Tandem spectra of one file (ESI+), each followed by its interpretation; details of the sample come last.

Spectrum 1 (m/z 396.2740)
107.0860 [1304] = C8H11+; 111.0807 [2458] = C7H11O+; 125.0964 [2074] = C8H13O+; 133.1011 [1683] = C10H13+; 139.0755 [3051] = C8H11O2+; 141.0911 [2895] = C8H13O2+
149.0965 [1248] = C10H13O+; 151.1118 [5205] = C10H15O+; 153.0910 [3806] = C9H13O2+; 167.1068 [2407] = C10H15O2+; 195.1010 [1557]; 205.1227 [1196] = C13H17O2+
209.1171 [4692] = C12H17O3+; 223.1328 [3818] = C13H19O3+; 261.1483 [1382]; 267.1590 [3886] = C15H23O4+; 279.1589 [4204] = C16H23O4+; 297.1696 [3147] = C16H25O5+ (loss of C6H13N)
343.2267 [2524] = C22H31O3+ (loss of 2 H2O + NH3); 361.2372 [9999] = C22H33O4+ (loss of H2O + NH3); 379.2481 [4343] = C22H35O5+ (loss of NH3); 396.2692 [2727]
What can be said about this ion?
Likely formula C22H34O5 ([M+NH4]+, ion C22H38NO5+). tR 367 s.

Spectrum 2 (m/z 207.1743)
81.0706 [1232] = C6H9+; 83.0496 [648] = C5H7O+; 91.0547 [665] = C7H7+; 93.0704 [908] = C7H9+; 95.0861 [1661] = C7H11+; 105.0704 [1478] = C8H9+
107.0860 [1276] = C8H11+; 109.1021 [745] = C8H13+ (loss of C6H10O); 115.9644 [3535]; 119.0859 [1088] = C9H11+ (loss of C5H12O); 121.1012 [489]; 123.0807 [7724] = C8H11O+ (loss of C6H12)
133.1014 [2385] = C10H13+ (loss of C4H10O); 137.1327 [753] = C10H17+ (loss of C4H6O); 147.1168 [1391] = C11H15+ (loss of C3H8O); 148.0873 [534]; 149.1328 [817] = C11H17+ (loss of C3H6O); 151.1116 [1886] = C10H15O+ (loss of C4H8)
161.1325 [804] = C12H17+ (loss of C2H6O); 165.1136 [1251]; 189.1639 [3379] = C14H21+ (loss of H2O); 207.1745 [9999] = C14H23O+ precursor
Which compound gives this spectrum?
Ion formula C14H23O+; adduct and structure open. tR 371 s.

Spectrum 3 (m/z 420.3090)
81.0705 [1942] = C6H9+; 93.0706 [1722] = C7H9+; 95.0859 [2575] = C7H11+; 105.0705 [1824] = C8H9+; 107.0859 [2693] = C8H11+; 109.1015 [5673] = C8H13+
119.0861 [1925] = C9H11+; 121.1014 [1992]; 131.0859 [1512] = C10H11+; 133.1012 [2261] = C10H13+; 135.1174 [1505] = C10H15+; 145.1013 [2436] = C11H13+
147.1171 [1709] = C11H15+; 159.1169 [2442] = C12H15+; 171.1171 [1581] = C13H15+; 197.1321 [1570] = C15H17+; 213.1642 [1896] = C16H21+; 321.2582 [5932] = C24H33+ (loss of CH9NO4)
339.2690 [3596] = C24H35O+ (loss of CH7NO3); 357.2794 [1634] = C24H37O2+ (loss of CH5NO2); 367.2630 [9999] = C25H35O2+ (loss of 2 H2O + NH3); 385.2752 [3552] = C25H37O3+ (loss of H2O + NH3)
What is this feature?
Tentative composition C25H42NO4+. tR 374 s.

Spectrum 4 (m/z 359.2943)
81.0705 [3008] = C6H9+; 93.0704 [2536] = C7H9+; 95.0861 [4074] = C7H11+; 107.0859 [3276] = C8H11+; 109.1016 [5068] = C8H13+; 119.0858 [2849] = C9H11+
121.1015 [4531]; 127.1119 [6362] = C8H15O+; 133.1013 [4194] = C10H13+; 135.1169 [3791] = C10H15+; 145.1013 [3298] = C11H13+; 147.1169 [3039] = C11H15+
159.1169 [4985] = C12H15+; 173.1325 [4360] = C13H17+; 187.1481 [2990] = C14H19+; 201.1637 [4877] = C15H21+; 213.1636 [2472] = C16H21+; 215.1794 [2937] = C16H23+
255.2108 [2734] = C19H27+; 323.2736 [2964] = C24H35+ (loss of 2 H2O); 341.2840 [9999] = C24H37O+ (loss of H2O); 359.2939 [3520] = C24H39O2+ precursor
Annotation?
Ion formula C24H39O2+; adduct and structure open. tR 375 s.

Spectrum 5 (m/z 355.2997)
93.0705 [3730] = C7H9+; 95.0860 [6406] = C7H11+; 105.0705 [3933] = C8H9+; 107.0859 [4990] = C8H11+; 109.1016 [8793] = C8H13+; 119.0858 [7338] = C9H11+
121.1015 [4919]; 127.1120 [8319] = C8H15O+; 133.1013 [5956] = C10H13+; 135.1170 [4411] = C10H15+; 145.1011 [6967] = C11H13+; 147.1168 [5200] = C11H15+
159.1168 [4565] = C12H15+; 161.1326 [3264] = C12H17+; 173.1328 [6025] = C13H17+; 187.1485 [5610] = C14H19+; 201.1638 [5649] = C15H21+; 215.1791 [4855] = C16H23+
253.1955 [3747] = C19H25+; 269.2263 [9638] = C20H29+ (loss of C5H10O); 337.2887 [7538] = C25H37+ (loss of H2O); 355.2993 [9999] = C25H39O+ precursor
Best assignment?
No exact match. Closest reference: 24-oxocholesterol (LMST01010133), CC(C)C(=O)CCC(C)C1CCC2C3CC=C4CC(O)CCC4(C)C3CCC12C ([M+H-H2O]+ 383.3308), shifted by -28.0313 (-C2H4). Ion formula C25H39O+. The formula is firmer than the structure. tR 378 s.

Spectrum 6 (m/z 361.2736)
93.0704 [3338] = C7H9+; 95.0859 [6900] = C7H11+; 105.0707 [2863] = C8H9+; 107.0857 [3412] = C8H11+; 109.1014 [3977] = C8H13+; 113.0964 [9999] = C7H13O+
119.0859 [3502] = C9H11+; 121.1014 [3653]; 133.1014 [3713] = C10H13+; 135.1174 [2843] = C10H15+; 145.1010 [3830] = C11H13+; 147.1171 [3808] = C11H15+
157.1007 [3121] = C12H13+; 159.1170 [3022] = C12H15+; 161.1336 [2723] = C12H17+; 171.1167 [3257] = C13H15+; 173.1335 [2892] = C13H17+; 175.1494 [2783] = C13H19+
185.1330 [3754] = C14H17+; 199.1476 [3060]; 213.1647 [2771] = C16H21+; 325.2530 [8496] = C23H33O+ (loss of 2 H2O)
Best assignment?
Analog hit: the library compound | CC1CCC2(CO)C(C(=O)O)=CCCC2C1(C)CCC(CO)CCO | [M+H-2H2O]+ | delta +42.0470 | +C3H6. Ion formula C23H37O3+. The link is tentative. tR 378 s.

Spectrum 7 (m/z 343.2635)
81.0706 [2154] = C6H9+; 93.0708 [1843] = C7H9+; 95.0865 [4368] = C7H11+; 105.0704 [1855] = C8H9+; 107.0862 [4141] = C8H11+; 109.1020 [2753] = C8H13+
113.0965 [7376] = C7H13O+; 119.0859 [1901] = C9H11+; 121.1018 [1872]; 131.0867 [1968] = C10H11+; 133.1021 [2854] = C10H13+; 135.1174 [2202] = C10H15+
145.1016 [1985] = C11H13+; 147.1173 [2601] = C11H15+; 157.1017 [2025] = C12H13+; 159.1172 [1992] = C12H15+; 171.1176 [2238] = C13H15+; 173.1331 [1874] = C13H17+
267.2110 [2113] = C20H27+ (loss of C3H8O2); 307.2445 [2304]; 325.2527 [5969] = C23H33O+ (loss of H2O); 343.2653 [9999] = C23H35O2+ precursor
What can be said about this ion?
Ion formula C23H35O2+; adduct and structure open. tR 379 s.

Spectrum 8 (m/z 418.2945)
79.0548 [571] = C6H7+; 95.0860 [411] = C7H11+; 97.0653 [9999] = C6H9O+; 107.0861 [345]; 109.1014 [578] = C8H13+; 115.0756 [3603] = C6H11O2+
119.0859 [345]; 125.0964 [1385] = C8H13O+; 133.1015 [349]; 149.0596 [341]; 157.1014 [357]; 159.1173 [343]
213.1639 [395]; 239.1793 [341]; 287.2013 [516] = C19H27O2+; 297.2219 [398]; 325.2161 [349]; 337.2518 [827]
341.2477 [419] = C23H33O2+ (loss of C2H7NO2); 365.2486 [1091] = C25H33O2+ (loss of 2 H2O + NH3); 383.2578 [1231] = C25H35O3+ (loss of H2O + NH3); 401.2680 [825] = C25H37O4+ (loss of NH3)
Which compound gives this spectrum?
Ion formula C25H40NO4+; adduct and structure open. tR 380 s.

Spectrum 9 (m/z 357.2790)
81.0708 [2064] = C6H9+; 90.9775 [1742]; 93.0706 [1252] = C7H9+; 95.0865 [2285] = C7H11+; 105.0706 [1185] = C8H9+; 107.0865 [1965] = C8H11+
109.1021 [2295] = C8H13+; 119.0866 [1682] = C9H11+; 121.1019 [1345]; 123.1175 [1235] = C9H15+; 131.0864 [1011] = C10H11+; 133.1021 [2137] = C10H13+
135.1178 [1908] = C10H15+; 145.1019 [1850] = C11H13+; 147.1178 [1655] = C11H15+; 149.1328 [1533] = C11H17+; 157.1019 [1208] = C12H13+; 185.1337 [1271] = C14H17+
220.9358 [1946]; 301.2174 [1797] = C20H29O2+ (loss of C4H8); 339.2693 [1454] = C24H35O+ (loss of H2O); 357.2788 [9999] = C24H37O2+ precursor
Annotation?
Ion formula C24H37O2+; adduct and structure open. tR 386 s.

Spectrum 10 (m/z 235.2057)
81.0704 [372] = C6H9+; 83.0499 [1804] = C5H7O+; 83.0860 [410] = C6H11+; 95.0859 [1065] = C7H11+; 97.0652 [755] = C6H9O+; 109.1017 [1170] = C8H13+
119.0859 [522] = C9H11+; 121.1013 [535]; 123.0808 [448] = C8H11O+; 123.1170 [700] = C9H15+; 125.0963 [347] = C8H13O+; 135.1169 [574] = C10H15+
137.0961 [677] = C9H13O+ (loss of C7H14); 137.1327 [1457] = C10H17+ (loss of C6H10O); 147.1171 [671] = C11H15+ (loss of C5H12O); 151.1123 [568] = C10H15O+ (loss of C6H12); 151.1483 [2553] = C11H19+ (loss of C5H8O); 161.1322 [813] = C12H17+ (loss of C4H10O)
163.1478 [389] = C12H19+ (loss of C4H8O); 165.1275 [835] = C11H17O+ (loss of C5H10); 217.1952 [1116] = C16H25+ (loss of H2O); 235.2058 [9999] = C16H27O+ precursor
Which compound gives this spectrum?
Ion formula C16H27O+; adduct and structure open. tR 386 s.

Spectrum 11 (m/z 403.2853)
93.0705 [3715] = C7H9+; 95.0861 [4941] = C7H11+; 97.0651 [3669]; 105.0702 [5087] = C8H9+; 107.0857 [5263] = C8H11+; 109.1015 [5190] = C8H13+
119.0858 [4350] = C9H11+; 121.1014 [4731]; 125.0963 [5327] = C8H13O+; 133.1015 [5454] = C10H13+; 135.1170 [6103] = C10H15+; 147.0805 [3952]
147.1172 [4052] = C11H15+; 159.1169 [3940] = C12H15+; 173.1326 [3684] = C13H17+; 187.1485 [3569] = C14H19+; 255.2105 [4326]; 321.2570 [4855]
339.2686 [9999] = C24H35O+ (loss of CH2O2 + H2O); 357.2801 [5190] = C24H37O2+ (loss of CH2O2); 367.2635 [8598] = C25H35O2+ (loss of 2 H2O); 385.2741 [7797] = C25H37O3+ (loss of H2O)
What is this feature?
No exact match. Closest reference: Asiatic Acid, CC1CCC2(C(=O)O)CCC3(C)C(=CCC4C5(C)CC(O)C(O)C(C)(CO)C5CCC43C)C2C1C ([M+H-H2O]+ 471.3469), shifted by -68.0626 (-C5H8). That gives C25H39O4+. Treat the relationship as a lead only. tR 391 s.

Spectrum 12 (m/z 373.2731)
81.0704 [1590] = C6H9+; 93.0704 [1237] = C7H9+; 95.0860 [2837] = C7H11+; 105.0705 [974] = C8H9+; 107.0859 [1847] = C8H11+; 109.1015 [1990] = C8H13+
119.0858 [1442] = C9H11+; 121.0651 [1095] = C8H9O+; 121.1013 [1423]; 133.1014 [1362] = C10H13+; 145.1013 [1033] = C11H13+; 149.1328 [1870] = C11H17+
159.1172 [1067] = C12H15+; 187.1490 [1061] = C14H19+; 205.1593 [964] = C14H21O+; 229.1590 [1396] = C16H21O+; 305.0795 [6616]; 309.2589 [1514] = C23H33+ (loss of CH2O2 + H2O)
327.2682 [1957] = C23H35O+ (loss of CH2O2); 337.2527 [1081] = C24H33O+ (loss of 2 H2O); 355.2632 [9999] = C24H35O2+ (loss of H2O); 373.2746 [1445] = C24H37O3+ precursor
What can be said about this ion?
Ion formula C24H37O3+; adduct and structure open. tR 397 s.

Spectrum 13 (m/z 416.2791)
95.0860 [2248] = C7H11+; 105.0703 [5854] = C8H9+; 107.0859 [1484] = C8H11+; 109.1015 [2186] = C8H13+; 119.0858 [1965] = C9H11+; 121.1015 [2290]
131.0857 [5576] = C10H11+; 133.1014 [1922] = C10H13+; 135.1170 [1639] = C10H15+; 145.1012 [2358] = C11H13+; 147.0809 [1427] = C10H11O+; 159.1169 [2108] = C12H15+
171.1166 [2146] = C13H15+; 199.1480 [1921] = C15H19+; 213.1641 [2658] = C16H21+; 231.1743 [2008] = C16H23O+; 241.1950 [2561] = C18H25+; 335.2365 [2688] = C24H31O+ (loss of CH7NO3)
339.2323 [6684] = C23H31O2+ (loss of C2H7NO2); 353.2476 [9999] = C24H33O2+ (loss of CH5NO2); 381.2420 [5312] = C25H33O3+ (loss of H2O + NH3); 399.2532 [8642] = C25H35O4+ (loss of NH3)
Annotation?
Ion formula C25H38NO4+; adduct and structure open. tR 397 s.

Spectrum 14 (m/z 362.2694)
90.9780 [216]; 95.0861 [1511] = C7H11+; 105.0706 [487] = C8H9+; 109.1019 [598] = C8H13+; 111.0442 [1456] = C6H7O2+; 119.0859 [7026] = C9H11+
121.1015 [260]; 129.0552 [602] = C6H9O3+; 133.1014 [2201] = C10H13+; 135.1174 [337]; 147.1168 [2556] = C11H15+; 149.1342 [391]
161.1322 [1871] = C12H17+; 184.8898 [290]; 189.1639 [9999] = C14H21+; 207.1751 [412] = C14H23O+; 225.1288 [760]; 235.2715 [231]
281.1909 [555] = C20H25O+ (loss of C2H11NO2); 299.2009 [1197] = C20H27O2+ (loss of C2H9NO); 317.2113 [7358] = C20H29O3+ (loss of C2H7N); 362.2701 [509] = C22H36NO3+ precursor
What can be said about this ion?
Tentative composition C22H36NO3+. tR 400 s.

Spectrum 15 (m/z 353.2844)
81.0706 [2062] = C6H9+; 93.0705 [1559] = C7H9+; 95.0859 [2610] = C7H11+; 105.0703 [1627] = C8H9+; 107.0860 [1367] = C8H11+; 109.1016 [2746] = C8H13+
119.0855 [1719] = C9H11+; 121.1013 [1605]; 127.1120 [1199] = C8H15O+; 131.0853 [1166] = C10H11+; 133.1012 [1426] = C10H13+; 145.1014 [1758] = C11H13+
147.1170 [2057] = C11H15+; 159.1168 [1694] = C12H15+; 171.1170 [1516] = C13H15+; 185.1329 [1377] = C14H17+; 201.1635 [1377] = C15H21+; 211.1483 [1246] = C16H19+
213.1635 [1333] = C16H21+; 267.2108 [1817] = C20H27+ (loss of C5H10O); 335.2730 [3115] = C25H35+ (loss of H2O); 353.2840 [9999] = C25H37O+ precursor
Annotation?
Ion formula C25H37O+; adduct and structure open. tR 403 s.

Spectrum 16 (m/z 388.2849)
81.0706 [1689] = C6H9+; 93.0706 [1667] = C7H9+; 95.0861 [2644] = C7H11+; 105.0703 [4028] = C8H9+; 107.0860 [2293] = C8H11+; 111.0808 [1938] = C7H11O+
119.0858 [2583] = C9H11+; 121.1015 [2134]; 131.0859 [2021] = C10H11+; 133.1013 [2683] = C10H13+; 135.1173 [1631] = C10H15+; 145.1014 [2104] = C11H13+
147.1170 [2544] = C11H15+; 159.1171 [2456] = C12H15+; 171.1169 [1687] = C13H15+; 241.1954 [3640] = C18H25+; 267.2107 [2749] = C20H27+; 307.2418 [2685] = C23H31+ (loss of CH7NO3)
311.2369 [9999] = C22H31O+ (loss of C2H7NO2); 325.2527 [3950] = C23H33O+ (loss of CH5NO2); 353.2476 [3757] = C24H33O2+ (loss of H2O + NH3); 371.2584 [5468] = C24H35O3+ (loss of NH3)
What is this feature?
Ion formula C24H38NO3+; adduct and structure open. tR 407 s.

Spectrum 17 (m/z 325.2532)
81.0706 [1606] = C6H9+; 93.0705 [1539] = C7H9+; 95.0859 [3183] = C7H11+; 105.0703 [4152] = C8H9+; 109.1017 [1645] = C8H13+; 119.0860 [1649] = C9H11+
121.1014 [2130]; 131.0858 [2479] = C10H11+; 133.1009 [2092] = C10H13+; 145.1015 [2121] = C11H13+; 147.1169 [1941] = C11H15+; 149.1326 [1396] = C11H17+
157.1004 [2047]; 159.1172 [1795] = C12H15+; 171.1170 [1604] = C13H15+; 175.1486 [1376] = C13H19+; 185.1328 [1484] = C14H17+; 211.1487 [1451] = C16H19+
241.1957 [2101] = C18H25+ (loss of C5H8O); 267.2109 [3960] = C20H27+ (loss of C3H6O); 307.2411 [3686]; 325.2527 [9999] = C23H33O+ precursor
Identity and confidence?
Ion formula C23H33O+; adduct and structure open. Co-elutes with scan 16, which gives this ion as a fragment: possibly formed in the source. tR 408 s.

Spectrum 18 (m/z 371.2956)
81.0705 [5722] = C6H9+; 93.0704 [4296] = C7H9+; 95.0860 [7411] = C7H11+; 105.0703 [5483] = C8H9+; 107.0859 [5268] = C8H11+; 109.1015 [7885] = C8H13+
119.0858 [4790] = C9H11+; 121.1014 [5512]; 123.1171 [3476] = C9H15+; 127.1119 [5864] = C8H15O+; 131.0856 [4209] = C10H11+; 133.1013 [6083] = C10H13+
135.1169 [5497] = C10H15+; 145.1013 [5663] = C11H13+; 147.1169 [5683] = C11H15+; 159.1169 [4902] = C12H15+; 161.1325 [3476] = C12H17+; 185.1324 [3703] = C14H17+
267.2108 [5995] = C20H27+; 325.2528 [3589] = C23H33O+ (loss of C2H6O); 353.2841 [9999] = C25H37O+ (loss of H2O); 371.2952 [5781] = C25H39O2+ precursor
What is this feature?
Ion formula C25H39O2+; adduct and structure open. tR 408 s.

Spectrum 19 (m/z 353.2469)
81.0705 [7054] = C6H9+; 93.0705 [4406] = C7H9+; 95.0861 [8344] = C7H11+; 105.0703 [9999] = C8H9+; 107.0860 [7383] = C8H11+; 109.1016 [5951] = C8H13+
119.0858 [6619] = C9H11+; 121.1015 [5756]; 123.1171 [4635] = C9H15+; 131.0858 [6615] = C10H11+; 133.1013 [7467] = C10H13+; 135.1169 [4526] = C10H15+
145.1012 [7581] = C11H13+; 147.0804 [4349] = C10H11O+; 147.1169 [6050] = C11H15+; 157.1012 [5095] = C12H13+; 159.1168 [7510] = C12H15+; 171.1170 [5724] = C13H15+
185.1324 [4798] = C14H17+; 241.1949 [4282] = C18H25+; 267.2106 [5470] = C20H27+ (loss of C4H6O2); 335.2736 [4328]
What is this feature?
Level 4: C24H33O2+. May be an in-source fragment of scan 16. tR 408 s.

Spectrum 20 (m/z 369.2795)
81.0705 [2717] = C6H9+; 93.0704 [1359] = C7H9+; 95.0860 [4614] = C7H11+; 105.0703 [1391] = C8H9+; 107.0858 [2185] = C8H11+; 109.1016 [4011] = C8H13+
119.0856 [1833] = C9H11+; 121.1014 [1606]; 123.1171 [2281] = C9H15+; 131.0856 [1452] = C10H11+; 133.1013 [2010] = C10H13+; 135.1166 [1258] = C10H15+
137.1326 [1576] = C10H17+; 145.1013 [1885] = C11H13+; 147.1170 [1578] = C11H15+; 149.1327 [1286] = C11H17+; 159.1169 [1705] = C12H15+; 203.1786 [1338]
213.1633 [1255] = C16H21+; 259.1694 [1450] = C17H23O2+; 323.2731 [3037] = C24H35+ (loss of CH2O2); 369.2795 [9999] = C25H37O2+ precursor
Identity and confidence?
Ion formula C25H37O2+; adduct and structure open. Class: Prenol lipids. tR 409 s.

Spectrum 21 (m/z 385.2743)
79.0550 [1329] = C6H7+; 81.0704 [843] = C6H9+; 91.0552 [727] = C7H7+; 93.0704 [606] = C7H9+; 95.0861 [1357] = C7H11+; 105.0703 [2885] = C8H9+
107.0862 [2467] = C8H11+; 109.1016 [1105] = C8H13+; 121.1015 [1067]; 123.0806 [404] = C8H11O+; 133.0654 [1924] = C9H9O+; 135.1170 [892] = C10H15+
145.1013 [574] = C11H13+; 147.1170 [701] = C11H15+; 151.0759 [1273] = C9H11O2+; 157.1010 [395]; 159.1167 [581] = C12H15+; 179.0703 [9999] = C10H11O3+
191.1799 [979] = C14H23+; 339.2675 [706] = C24H35O+ (loss of CH2O2); 367.2645 [1146] = C25H35O2+ (loss of H2O); 385.2740 [2258] = C25H37O3+ precursor
Identity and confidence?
Ion formula C25H37O3+; adduct and structure open. tR 423 s.

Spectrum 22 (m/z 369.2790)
81.0704 [4133] = C6H9+; 93.0704 [2500] = C7H9+; 95.0861 [6435] = C7H11+; 105.0703 [2099] = C8H9+; 107.0859 [2934] = C8H11+; 109.1016 [5078] = C8H13+
119.0858 [2221] = C9H11+; 121.1013 [2929]; 123.1170 [2856] = C9H15+; 135.1169 [2209] = C10H15+; 145.1013 [2491] = C11H13+; 147.1166 [2220] = C11H15+
149.1326 [2109] = C11H17+; 159.1166 [2081] = C12H15+; 161.1329 [1882] = C12H17+; 199.1481 [1787] = C15H19+; 213.1640 [3178] = C16H21+; 227.1792 [1918] = C17H23+
259.1693 [4692] = C17H23O2+; 323.2735 [7504] = C24H35+ (loss of CH2O2); 351.2688 [2232] = C25H35O+ (loss of H2O); 369.2790 [9999] = C25H37O2+ precursor
Which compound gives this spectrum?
Ion formula C25H37O2+; adduct and structure open. tR 436 s.

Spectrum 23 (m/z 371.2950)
81.0705 [3879] = C6H9+; 93.0704 [2492] = C7H9+; 95.0861 [4721] = C7H11+; 105.0703 [2854] = C8H9+; 107.0858 [3408] = C8H11+; 109.1016 [3525] = C8H13+
119.0858 [2590] = C9H11+; 121.1015 [2888]; 135.1168 [2173] = C10H15+; 145.1010 [2595] = C11H13+; 149.0602 [2467] = C9H9O2+; 157.1006 [2336] = C12H13+
159.1174 [2627] = C12H15+; 185.1323 [2800] = C14H17+; 199.1483 [2507] = C15H19+; 203.1073 [2373] = C13H15O2+; 213.1635 [3427] = C16H21+; 245.1534 [2978] = C16H21O2+
259.1691 [2580] = C17H23O2+; 325.2891 [6562] = C24H37+ (loss of CH2O2); 353.2844 [2376] = C25H37O+ (loss of H2O); 371.2943 [9999] = C25H39O2+ precursor
Annotation?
Ion formula C25H39O2+; adduct and structure open. tR 441 s.

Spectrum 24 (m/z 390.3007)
81.0705 [2381] = C6H9+; 91.0550 [1023] = C7H7+; 95.0859 [2286] = C7H11+; 107.0860 [1123] = C8H11+; 109.1014 [3156] = C8H13+; 119.0859 [1460] = C9H11+
131.0857 [1266] = C10H11+; 135.1168 [1138] = C10H15+; 145.1015 [1285] = C11H13+; 147.1171 [1077] = C11H15+; 157.1017 [1236] = C12H13+; 159.1171 [1426] = C12H15+
161.0961 [8632] = C11H13O+; 171.1172 [1088] = C13H15+; 185.1332 [1319] = C14H17+; 199.1483 [1219] = C15H19+; 227.1798 [1399] = C17H23+; 245.1548 [1062] = C16H21O2+
309.2577 [3498] = C23H33+ (loss of CH7NO3); 327.2681 [9999] = C23H35O+ (loss of CH5NO2); 355.2631 [7704] = C24H35O2+ (loss of H2O + NH3); 373.2734 [1816] = C24H37O3+ (loss of NH3)
What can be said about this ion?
Ion formula C24H40NO3+; adduct and structure open. tR 444 s.

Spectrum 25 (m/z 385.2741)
81.0707 [771] = C6H9+; 83.0498 [9999] = C5H7O+; 95.0861 [1072] = C7H11+; 105.0703 [958] = C8H9+; 107.0858 [741] = C8H11+; 109.1018 [986] = C8H13+
119.0859 [631] = C9H11+; 121.1017 [1560]; 123.1172 [1086] = C9H15+; 133.1015 [699] = C10H13+; 135.1169 [716] = C10H15+; 147.1173 [548] = C11H15+
149.0596 [2407] = C9H9O2+; 149.1325 [597] = C11H17+; 159.1168 [686] = C12H15+; 185.1332 [535] = C14H17+; 241.1952 [2524] = C18H25+; 257.2272 [636] = C19H29+
321.2578 [732] = C24H33+ (loss of CH2O2 + H2O); 339.2687 [1979] = C24H35O+ (loss of CH2O2); 367.2629 [1305] = C25H35O2+ (loss of H2O); 385.2753 [1527] = C25H37O3+ precursor
Identity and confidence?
Ion formula C25H37O3+; adduct and structure open. tR 463 s.

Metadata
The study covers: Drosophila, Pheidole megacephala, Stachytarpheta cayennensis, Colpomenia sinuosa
Mass spectrometer: Q Exactive
Sample metadata: latitude and longitude as deposited: 21.62 N, 158.01 W; extract: methanol-water (7:3); method: C18 reverse phase, positive mode, Q Exactive
Data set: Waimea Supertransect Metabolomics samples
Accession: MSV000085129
